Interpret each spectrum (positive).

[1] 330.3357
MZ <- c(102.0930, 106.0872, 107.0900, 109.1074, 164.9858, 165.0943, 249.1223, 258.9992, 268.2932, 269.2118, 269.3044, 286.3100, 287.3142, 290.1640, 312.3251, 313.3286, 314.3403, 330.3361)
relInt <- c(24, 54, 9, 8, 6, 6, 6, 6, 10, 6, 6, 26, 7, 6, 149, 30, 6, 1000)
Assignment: The ion is C20H44NO2+. Class: Fatty Acyls. Confidence 1.00. It comes off at 364 s.
Peak assignments: m/z 286.3100 C18H40NO+ (loss of C2H4O); m/z 312.3251 C20H42NO+ (loss of H2O); m/z 330.3361 C20H44NO2+ precursor

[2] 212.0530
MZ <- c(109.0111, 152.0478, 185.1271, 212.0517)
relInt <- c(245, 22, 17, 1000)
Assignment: The ion is C13H10NS+. Confidence 0.94. It comes off at 353 s.
Peak assignments: m/z 109.0111 C6H5S+; m/z 212.0517 C13H10NS+ precursor

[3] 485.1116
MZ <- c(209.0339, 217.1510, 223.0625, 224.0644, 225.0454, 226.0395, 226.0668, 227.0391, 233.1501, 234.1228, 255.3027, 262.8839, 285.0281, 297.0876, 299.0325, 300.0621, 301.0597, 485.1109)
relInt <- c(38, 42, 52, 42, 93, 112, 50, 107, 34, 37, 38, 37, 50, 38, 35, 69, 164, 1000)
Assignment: The ion is C23H21F3N2NaO3S+. This ion alone may not settle the call. Confidence 0.90. It comes off at 427 s.
Peak assignments: m/z 227.0391 C11H6F2N2Na+; m/z 485.1109 C23H21F3N2NaO3S+ precursor

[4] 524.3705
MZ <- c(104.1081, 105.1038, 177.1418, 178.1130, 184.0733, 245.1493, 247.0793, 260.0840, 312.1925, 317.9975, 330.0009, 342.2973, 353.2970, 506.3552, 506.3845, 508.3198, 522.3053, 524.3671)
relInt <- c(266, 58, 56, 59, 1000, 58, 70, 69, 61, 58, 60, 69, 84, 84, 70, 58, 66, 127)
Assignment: [M+H]+ of LPC 18:0, C26H54NO7P (rule-based lipid annotation). The spectrum gives chain length, not branching or attachment site. It comes off at 394 s.
Peak assignments: m/z 104.1081 C5H14NO+; m/z 184.0733 C5H15NO4P+; m/z 312.1925 C13H31NO5P+; m/z 524.3671 C26H55NO7P+ precursor

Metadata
Organism listed for the study: Coral
Mass spectrometer: Q Exactive
Data set: Coral Organelles
